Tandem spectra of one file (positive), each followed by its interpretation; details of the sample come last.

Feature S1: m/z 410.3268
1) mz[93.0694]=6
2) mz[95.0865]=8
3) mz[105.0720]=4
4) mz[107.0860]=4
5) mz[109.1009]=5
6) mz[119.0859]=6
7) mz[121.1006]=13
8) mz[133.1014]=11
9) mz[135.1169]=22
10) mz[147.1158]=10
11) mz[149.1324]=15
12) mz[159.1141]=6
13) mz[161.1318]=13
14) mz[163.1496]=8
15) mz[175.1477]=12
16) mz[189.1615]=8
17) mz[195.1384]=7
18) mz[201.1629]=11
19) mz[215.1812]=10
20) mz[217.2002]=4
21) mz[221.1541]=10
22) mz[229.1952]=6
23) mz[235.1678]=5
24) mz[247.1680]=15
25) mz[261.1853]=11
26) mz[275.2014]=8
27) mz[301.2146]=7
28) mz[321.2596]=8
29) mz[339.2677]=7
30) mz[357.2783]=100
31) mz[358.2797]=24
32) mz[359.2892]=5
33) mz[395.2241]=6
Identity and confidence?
Likely formula C24H40O4 ([M+NH4]+, ion C24H44NO4+). Likely class: Steroids and steroid derivatives. Confidence 0.99. RT 4.6 min.
Assigned peaks: 357.2783 C24H37O2+ (2 H2O + NH3 lost); 339.2677 C24H35O+ (H9NO3 lost); 321.2596 C24H33+ (H11NO4 lost); 235.1678 C15H23O2+ (C9H21NO2 lost); 221.1541 C14H21O2+ (C10H23NO2 lost); 215.1812 C16H23+ (C8H21NO4 lost); 201.1629 C15H21+; 195.1384 C12H19O2+; 175.1477 C13H19+; 163.1496 C12H19+; 161.1318 C12H17+; 149.1324 C11H17+; 147.1158 C11H15+; 135.1169 C10H15+; 121.1006 C9H13+; 119.0859 C9H11+; 109.1009 C8H13+; 107.0860 C8H11+; 95.0865 C7H11+; 93.0694 C7H9+
Structure candidates for C24H40O4 [M+NH4]+, most likely first: Deoxycholic acid, CC(CCC(=O)O)C1CCC2C3CCC4CC(O)CCC4(C)C3CC(O)C12C: 0.08; Hyodeoxycholic acid, CC(CCC(=O)O)C1CCC2C3CC(O)C4CC(O)CCC4(C)C3CCC12C: 0.05; CC(CCC(=O)O)C1CCC2C3CCC4CC(O)CCC4(C)C3C(O)CC12C: 0.04; 11beta,12beta-Dihydroxy-5beta-cholan-24-oic Acid, CC(CCC(=O)O)C1CCC2C3CCC4CCCCC4(C)C3C(O)C(O)C12C: 0.04; CC(CCC(=O)O)C1CCC2C3CCC4CCC(O)C(O)C4(C)C3CCC12C: 0.03; other: 0.76

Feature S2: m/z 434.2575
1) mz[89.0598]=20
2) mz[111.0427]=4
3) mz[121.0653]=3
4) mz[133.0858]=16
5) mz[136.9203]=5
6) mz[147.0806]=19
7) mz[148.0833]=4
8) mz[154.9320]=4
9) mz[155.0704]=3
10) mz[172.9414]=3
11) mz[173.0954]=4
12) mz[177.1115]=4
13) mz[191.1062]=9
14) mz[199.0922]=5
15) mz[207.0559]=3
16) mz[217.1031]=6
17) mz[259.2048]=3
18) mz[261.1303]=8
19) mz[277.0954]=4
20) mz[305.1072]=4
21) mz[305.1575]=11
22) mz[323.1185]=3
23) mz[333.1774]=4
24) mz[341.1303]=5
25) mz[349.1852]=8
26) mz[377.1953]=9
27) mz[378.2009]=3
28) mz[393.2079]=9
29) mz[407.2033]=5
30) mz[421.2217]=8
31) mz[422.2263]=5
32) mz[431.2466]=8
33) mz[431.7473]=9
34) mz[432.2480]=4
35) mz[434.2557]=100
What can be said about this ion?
No annotation. RT 5.1 min.

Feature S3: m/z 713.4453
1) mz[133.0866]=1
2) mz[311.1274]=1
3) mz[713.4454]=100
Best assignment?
Likely formula C36H66O12 ([M+Na]+, ion C36H66NaO12+). This ion alone may not settle the call. Confidence 0.91. RT 5.2 min.

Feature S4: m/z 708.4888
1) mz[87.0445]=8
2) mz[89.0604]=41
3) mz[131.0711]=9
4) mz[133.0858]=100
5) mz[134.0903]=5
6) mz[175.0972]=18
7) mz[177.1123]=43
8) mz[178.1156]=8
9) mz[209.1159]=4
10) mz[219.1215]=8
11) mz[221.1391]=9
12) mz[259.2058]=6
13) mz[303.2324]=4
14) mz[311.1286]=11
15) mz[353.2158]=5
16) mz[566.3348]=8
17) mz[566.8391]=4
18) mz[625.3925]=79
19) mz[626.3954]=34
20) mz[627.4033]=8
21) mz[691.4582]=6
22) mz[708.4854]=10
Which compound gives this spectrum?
Likely formula C36H66O12 ([M+NH4]+, ion C36H70NO12+). Confidence 0.93. RT 5.2 min.
Assigned peaks: 708.4854 C36H70NO12+ precursor; 353.2158 C16H33O8+; 311.1286 C19H19O4+; 303.2324 C20H31O2+; 259.2058 C18H27O+; 221.1391 C10H21O5+; 219.1215 C10H19O5+; 177.1123 C8H17O4+; 175.0972 C8H15O4+; 131.0711 C6H11O3+; 89.0604 C4H9O2+; 87.0445 C4H7O2+
Structure candidates for C36H66O12 [M+NH4]+, most likely first: Octoxynol-11, CC(C)(C)CC(C)(C)c1ccc(OCCOCCOCCOCCOCCOCCOCCOCCOCCOCCOCCO)cc1: 0.39; CCCCCCCCc1ccc(OCCOCCOCCOCCOCCOCCOCCOCCOCCOCCOCCO)cc1: 0.05; other: 0.56

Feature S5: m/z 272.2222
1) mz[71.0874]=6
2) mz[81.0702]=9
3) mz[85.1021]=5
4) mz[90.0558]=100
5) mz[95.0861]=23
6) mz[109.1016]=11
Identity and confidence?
Ion formula C15H30NO3+; adduct and structure open. Likely class: Carboxylic acids and derivatives. Confidence 1.00. RT 5.5 min.
Assigned peaks: 109.1016 C8H13+ (C7H17NO3 lost); 95.0861 C7H11+ (C8H19NO3 lost); 90.0558 C3H8NO2+ (C12H22O lost); 85.1021 C6H13+ (C9H17NO3 lost); 81.0702 C6H9+ (C9H21NO3 lost)

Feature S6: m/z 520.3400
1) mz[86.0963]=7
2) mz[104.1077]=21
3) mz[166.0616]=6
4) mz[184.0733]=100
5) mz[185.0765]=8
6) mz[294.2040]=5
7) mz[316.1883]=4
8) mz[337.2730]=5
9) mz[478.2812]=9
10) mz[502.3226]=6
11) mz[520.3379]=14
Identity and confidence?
Fragments are those of a lysophosphatidylcholine. Mass fits LPC 18:2, C26H50NO7P, as [M+H]+. The chain is known only by its carbons and double bonds. RT 5.8 min.
Assigned peaks: 520.3379 C26H51NO7P+ precursor; 337.2730 C21H37O3+ (C5H14NO4P lost); 316.1883 C12H31NO6P+; 184.0733 C5H15NO4P+; 104.1077 C5H14NO+; 86.0963 C5H12N+

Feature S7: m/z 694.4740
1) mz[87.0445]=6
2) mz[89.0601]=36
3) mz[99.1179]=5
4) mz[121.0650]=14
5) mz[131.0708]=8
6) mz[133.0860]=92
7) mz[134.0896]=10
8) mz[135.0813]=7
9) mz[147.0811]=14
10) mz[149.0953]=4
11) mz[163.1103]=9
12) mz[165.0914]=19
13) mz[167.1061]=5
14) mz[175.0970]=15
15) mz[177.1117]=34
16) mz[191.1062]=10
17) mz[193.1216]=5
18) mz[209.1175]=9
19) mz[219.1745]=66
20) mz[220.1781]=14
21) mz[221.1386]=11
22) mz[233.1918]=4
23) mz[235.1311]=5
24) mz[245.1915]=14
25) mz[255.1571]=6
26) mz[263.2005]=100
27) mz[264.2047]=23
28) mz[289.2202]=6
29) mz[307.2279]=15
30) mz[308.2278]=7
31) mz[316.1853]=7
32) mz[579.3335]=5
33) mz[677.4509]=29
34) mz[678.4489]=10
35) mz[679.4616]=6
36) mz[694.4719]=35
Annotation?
Likely formula C35H64O12 ([M+NH4]+, ion C35H68NO12+). Likely class: Phenol ethers. Confidence 0.97. RT 5.8 min.
Assigned peaks: 694.4719 C35H68NO12+ precursor; 678.4489 C34H64NO12+ (CH4 lost); 677.4509 C35H65O12+ (NH3 lost); 307.2279 C19H31O3+; 263.2005 C17H27O2+; 245.1915 C17H25O+; 233.1918 C16H25O+; 221.1386 C10H21O5+; 219.1745 C15H23O+; 209.1175 C12H17O3+; 193.1216 C12H17O2+; 191.1062 C12H15O2+; 177.1117 C8H17O4+; 175.0970 C8H15O4+; 167.1061 C10H15O2+; 165.0914 C10H13O2+; 149.0953 C10H13O+; 147.0811 C10H11O+; 135.0813 C9H11O+; 131.0708 C6H11O3+; 121.0650 C8H9O+; 99.1179 C7H15+; 89.0601 C4H9O2+; 87.0445 C4H7O2+

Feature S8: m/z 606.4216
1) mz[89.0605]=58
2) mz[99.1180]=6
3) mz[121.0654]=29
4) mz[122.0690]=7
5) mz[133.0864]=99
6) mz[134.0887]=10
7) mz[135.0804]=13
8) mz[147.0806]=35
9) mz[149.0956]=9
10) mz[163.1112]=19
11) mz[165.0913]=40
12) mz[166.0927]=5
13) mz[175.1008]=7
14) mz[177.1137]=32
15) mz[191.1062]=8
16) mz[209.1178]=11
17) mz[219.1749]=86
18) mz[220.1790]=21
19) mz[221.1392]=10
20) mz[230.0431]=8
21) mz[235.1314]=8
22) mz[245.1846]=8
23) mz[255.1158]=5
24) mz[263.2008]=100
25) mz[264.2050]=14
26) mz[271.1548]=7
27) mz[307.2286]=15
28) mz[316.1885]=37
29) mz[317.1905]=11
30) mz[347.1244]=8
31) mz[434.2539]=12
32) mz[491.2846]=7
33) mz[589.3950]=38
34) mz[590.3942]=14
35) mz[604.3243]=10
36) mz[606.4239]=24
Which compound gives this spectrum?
Likely formula C31H56O10 ([M+NH4]+, ion C31H60NO10+). Confidence 0.96. RT 5.9 min.
Assigned peaks: 606.4239 C31H60NO10+ precursor; 590.3942 C30H56NO10+ (CH4 lost); 589.3950 C31H57O10+ (NH3 lost); 491.2846 C24H43O10+ (C7H17N lost); 307.2286 C19H31O3+; 271.1548 C14H23O5+; 263.2008 C17H27O2+; 255.1158 C20H15+; 235.1314 C14H19O3+; 221.1392 C10H21O5+; 219.1749 C15H23O+; 209.1178 C12H17O3+; 191.1062 C12H15O2+; 177.1137 C8H17O4+; 165.0913 C10H13O2+; 163.1112 C11H15O+; 149.0956 C10H13O+; 147.0806 C10H11O+; 135.0804 C9H11O+; 121.0654 C8H9O+; 99.1180 C7H15+; 89.0605 C4H9O2+
Structure candidates for C31H56O10 [M+NH4]+, most likely first: CCCCCCCc1ccc(OCCOCCOCCOCCOCCOCCOCCOCCOCCO)cc1 (in silico): 0.11; CC(C)CC(C)(C)c1ccc(OCCOCCOCCOCCOCCOCCOCCOCCOCCO)cc1 (in silico): 0.06; other: 0.83

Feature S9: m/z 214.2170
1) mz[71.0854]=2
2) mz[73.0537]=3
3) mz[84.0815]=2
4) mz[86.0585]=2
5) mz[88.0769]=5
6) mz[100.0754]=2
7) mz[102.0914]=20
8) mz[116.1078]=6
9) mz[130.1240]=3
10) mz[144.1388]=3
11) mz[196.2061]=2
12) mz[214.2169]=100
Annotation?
Likely formula C13H27NO ([M+H]+, ion C13H28NO+). Likely class: Fatty Acyls. Confidence 0.97. RT 6.0 min.
Assigned peaks: 214.2169 C13H28NO+ precursor; 196.2061 C13H26N+ (H2O lost); 144.1388 C8H18NO+ (C5H10 lost); 130.1240 C7H16NO+ (C6H12 lost); 116.1078 C6H14NO+ (C7H14 lost); 102.0914 C5H12NO+ (C8H16 lost); 100.0754 C5H10NO+ (C8H18 lost); 88.0769 C4H10NO+ (C9H18 lost); 84.0815 C5H10N+ (C8H18O lost); 71.0854 C5H11+ (C8H17NO lost)
Structure candidates for C13H27NO [M+H]+, most likely first: N-methyldodecanamide, CCCCCCCCCCCC(=O)NC: 0.12; Tridecanamide, CCCCCCCCCCCCC(N)=O: 0.06; other: 0.82

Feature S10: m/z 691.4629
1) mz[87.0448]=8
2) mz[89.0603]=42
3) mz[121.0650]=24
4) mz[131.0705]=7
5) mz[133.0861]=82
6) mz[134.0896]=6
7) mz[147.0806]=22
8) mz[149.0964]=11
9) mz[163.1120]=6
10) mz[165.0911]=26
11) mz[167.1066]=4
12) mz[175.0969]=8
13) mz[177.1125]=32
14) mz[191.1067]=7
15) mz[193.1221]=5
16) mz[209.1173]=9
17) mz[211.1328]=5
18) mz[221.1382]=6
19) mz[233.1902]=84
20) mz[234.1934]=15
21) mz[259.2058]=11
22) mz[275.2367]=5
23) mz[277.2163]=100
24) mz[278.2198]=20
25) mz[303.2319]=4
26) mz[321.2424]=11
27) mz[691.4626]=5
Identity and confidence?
Ion formula C36H67O12+; adduct and structure open. Confidence 0.92. RT 6.2 min.
Assigned peaks: 691.4626 C36H67O12+ precursor; 321.2424 C20H33O3+; 303.2319 C20H31O2+; 277.2163 C18H29O2+; 275.2367 C19H31O+; 259.2058 C18H27O+; 233.1902 C16H25O+; 221.1382 C10H21O5+; 211.1328 C12H19O3+; 209.1173 C12H17O3+; 193.1221 C12H17O2+; 191.1067 C12H15O2+; 177.1125 C8H17O4+; 175.0969 C8H15O4+; 167.1066 C10H15O2+; 165.0911 C10H13O2+; 163.1120 C11H15O+; 149.0964 C10H13O+; 147.0806 C10H11O+; 131.0705 C6H11O3+; 121.0650 C8H9O+; 89.0603 C4H9O2+; 87.0448 C4H7O2+

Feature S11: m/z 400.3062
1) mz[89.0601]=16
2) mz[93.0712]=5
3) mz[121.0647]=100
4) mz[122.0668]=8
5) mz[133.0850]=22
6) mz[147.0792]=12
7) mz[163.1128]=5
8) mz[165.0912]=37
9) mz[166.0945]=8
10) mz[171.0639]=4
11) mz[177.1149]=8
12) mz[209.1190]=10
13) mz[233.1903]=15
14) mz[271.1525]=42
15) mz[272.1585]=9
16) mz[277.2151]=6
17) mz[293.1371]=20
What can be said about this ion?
Likely formula C22H38O5 ([M+NH4]+, ion C22H42NO5+). Confidence 0.98. RT 6.4 min.
Assigned peaks: 271.1525 C14H23O5+ (C8H19N lost); 209.1190 C12H17O3+ (C10H25NO2 lost); 165.0912 C10H13O2+; 163.1128 C11H15O+; 121.0647 C8H9O+; 93.0712 C7H9+
Structure candidates for C22H38O5 [M+NH4]+, most likely first: Triton X-45(n=4), CC(C)(C)CC(C)(C)c1ccc(OCCOCCOCCOCCO)cc1: 0.24; other: 0.76

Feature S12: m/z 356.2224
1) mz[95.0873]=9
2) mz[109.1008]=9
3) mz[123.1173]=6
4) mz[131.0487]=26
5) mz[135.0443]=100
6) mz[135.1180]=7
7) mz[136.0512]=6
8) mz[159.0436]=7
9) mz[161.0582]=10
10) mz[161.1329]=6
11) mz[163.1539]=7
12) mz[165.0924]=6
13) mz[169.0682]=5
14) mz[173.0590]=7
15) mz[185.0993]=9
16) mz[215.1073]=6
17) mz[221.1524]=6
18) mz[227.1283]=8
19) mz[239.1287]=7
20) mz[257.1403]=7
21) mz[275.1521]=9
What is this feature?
Ion formula C22H30NO3+; adduct and structure open. Likely class: Benzodioxoles. Confidence 1.00. RT 6.5 min.
Assigned peaks: 221.1524 C14H21O2+ (C8H9NO lost); 215.1073 C14H15O2+ (C8H15NO lost); 173.0590 C11H9O2+ (C11H21NO lost); 165.0924 C10H13O2+ (C12H17NO lost); 161.1329 C12H17+ (C10H13NO3 lost); 159.0436 C10H7O2+ (C12H23NO lost); 135.1180 C10H15+; 135.0443 C8H7O2+; 131.0487 C9H7O+; 123.1173 C9H15+; 109.1008 C8H13+

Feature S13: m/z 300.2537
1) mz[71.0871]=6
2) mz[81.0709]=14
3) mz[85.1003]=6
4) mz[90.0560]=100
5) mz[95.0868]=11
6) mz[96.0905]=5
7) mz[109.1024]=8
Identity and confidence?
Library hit: Ala-C14:0; C17H33NO3; [M+H]+; CCCCCCCCCCCCCC(=O)NC(C)C(=O)O. The spectrum does not place double bonds or branches. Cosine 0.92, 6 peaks. RT 6.8 min.
Assigned peaks: 109.1024 C8H13+ (C9H21NO3 lost); 95.0868 C7H11+; 90.0560 C3H8NO2+; 85.1003 C6H13+; 81.0709 C6H9+; 71.0871 C5H11+

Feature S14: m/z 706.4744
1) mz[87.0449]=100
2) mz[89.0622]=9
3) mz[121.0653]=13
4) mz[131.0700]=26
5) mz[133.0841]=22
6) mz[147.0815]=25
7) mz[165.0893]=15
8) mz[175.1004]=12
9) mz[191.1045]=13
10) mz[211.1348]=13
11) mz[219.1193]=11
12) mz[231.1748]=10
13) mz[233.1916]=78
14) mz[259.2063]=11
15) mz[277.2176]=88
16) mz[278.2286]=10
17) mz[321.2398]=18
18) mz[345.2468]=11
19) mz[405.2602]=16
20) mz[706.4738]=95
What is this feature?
Likely formula C36H64O12 ([M+NH4]+, ion C36H68NO12+). Confidence 0.95. RT 6.9 min.
Assigned peaks: 706.4738 C36H68NO12+ precursor; 277.2176 C18H29O2+; 259.2063 C18H27O+; 233.1916 C16H25O+; 231.1748 C16H23O+; 219.1193 C17H15+; 211.1348 C12H19O3+; 147.0815 C10H11O+; 131.0700 C6H11O3+; 121.0653 C8H9O+; 87.0449 C4H7O2+
Structure candidates for C36H64O12 [M+NH4]+, most likely first: CCCCCCCCc1ccc(OCCOCCOCCOCCOCCOCCOCCOCCOCCOCCOC(C)=O)cc1: 0.20; CC(=O)OCCOCCOCCOCCOCCOCCOCCOCCOCCOCCOc1ccc(C(C)(C)CC(C)(C)C)cc1 (in silico): 0.13; other: 0.67

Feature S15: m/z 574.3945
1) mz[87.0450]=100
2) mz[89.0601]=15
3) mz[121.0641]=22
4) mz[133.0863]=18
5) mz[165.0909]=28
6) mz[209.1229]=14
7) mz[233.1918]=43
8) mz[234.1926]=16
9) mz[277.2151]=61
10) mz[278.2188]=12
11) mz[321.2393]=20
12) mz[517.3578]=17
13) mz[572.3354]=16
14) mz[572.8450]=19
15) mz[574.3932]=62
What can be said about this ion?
Likely formula C30H52O9 ([M+NH4]+, ion C30H56NO9+). Confidence 0.96. RT 7.0 min.
Assigned peaks: 574.3932 C30H56NO9+ precursor; 277.2151 C18H29O2+; 233.1918 C16H25O+; 165.0909 C10H13O2+; 121.0641 C8H9O+; 89.0601 C4H9O2+; 87.0450 C4H7O2+
Structure candidates for C30H52O9 [M+NH4]+, most likely first: CC(=O)OCCOCCOCCOCCOCCOCCOCCOc1ccc(C(C)(C)CC(C)(C)C)cc1 (in silico): 0.18; CCCCCCCCc1ccc(OCCOCCOCCOCCOCCOCCOCCOC(C)=O)cc1: 0.17; CCCCCCCCc1ccc(OCCOCCOCCOCCOCCOCCOCCOCC=O)cc1: 0.04; other: 0.61

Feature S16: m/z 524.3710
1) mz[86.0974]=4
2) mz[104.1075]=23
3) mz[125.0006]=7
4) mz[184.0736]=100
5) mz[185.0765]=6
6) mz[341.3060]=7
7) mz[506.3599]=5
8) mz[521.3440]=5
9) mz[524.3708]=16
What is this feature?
Lipid: LPC 18:0 (C26H54NO7P, [M+H]+). Branching and the place of the chain on the backbone are not determined. RT 7.0 min.
Assigned peaks: 524.3708 C26H55NO7P+ precursor; 506.3599 C26H53NO6P+ (H2O lost); 341.3060 C21H41O3+ (C5H14NO4P lost); 184.0736 C5H15NO4P+; 125.0006 C2H6O4P+; 104.1075 C5H14NO+; 86.0974 C5H12N+

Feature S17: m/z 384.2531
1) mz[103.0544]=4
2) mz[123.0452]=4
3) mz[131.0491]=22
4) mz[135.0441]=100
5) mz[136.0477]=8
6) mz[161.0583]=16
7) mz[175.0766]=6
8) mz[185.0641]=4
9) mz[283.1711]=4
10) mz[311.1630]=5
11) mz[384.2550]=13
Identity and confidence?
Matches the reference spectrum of guineensine. Formula C24H33NO3, ion [M+H]+, structure CC(C)CNC(=O)C=CC=CCCCCCCC=Cc1ccc2c(c1)OCO2. Chain isomers are possible. Belongs to Benzodioxoles. RT 7.3 min.
Assigned peaks: 384.2550 C24H34NO3+ precursor; 311.1630 C20H23O3+ (C4H11N lost); 283.1711 C19H23O2+ (C5H11NO lost); 175.0766 C11H11O2+; 135.0441 C8H7O2+; 131.0491 C9H7O+; 123.0452 C7H7O2+; 103.0544 C8H7+

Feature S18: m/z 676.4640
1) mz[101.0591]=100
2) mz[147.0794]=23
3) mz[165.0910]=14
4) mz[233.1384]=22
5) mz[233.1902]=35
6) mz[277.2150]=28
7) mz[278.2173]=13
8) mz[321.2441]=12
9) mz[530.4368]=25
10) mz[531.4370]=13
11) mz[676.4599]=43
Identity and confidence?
Likely formula C35H62O11 ([M+NH4]+, ion C35H66NO11+). Likely class: Benzene and substituted derivatives. Confidence 0.95. RT 7.3 min.
Assigned peaks: 676.4599 C35H66NO11+ precursor; 321.2441 C20H33O3+; 277.2150 C18H29O2+; 233.1902 C16H25O+; 233.1384 C11H21O5+; 165.0910 C10H13O2+; 147.0794 C10H11O+; 101.0591 C5H9O2+
Structure candidates for C35H62O11 [M+NH4]+, most likely first: CCC(=O)OCCOCCOCCOCCOCCOCCOCCOCCOCCOc1ccc(C(C)(C)CC(C)(C)C)cc1 (in silico): 0.11; other: 0.89

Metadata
Organism: Homo sapiens
Acquired on: maXis
Preparation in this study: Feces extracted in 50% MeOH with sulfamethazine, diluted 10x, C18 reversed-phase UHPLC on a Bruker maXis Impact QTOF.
Treatment: with buffer
Method: C18 RP-UHPLC, Bruker maXis Impact
Extract: 50% methanol
Clinical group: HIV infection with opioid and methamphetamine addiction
Material: feces
Project: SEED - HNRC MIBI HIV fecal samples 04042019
Keywords: CMI, SEED, HIV, fecal, Human
Repository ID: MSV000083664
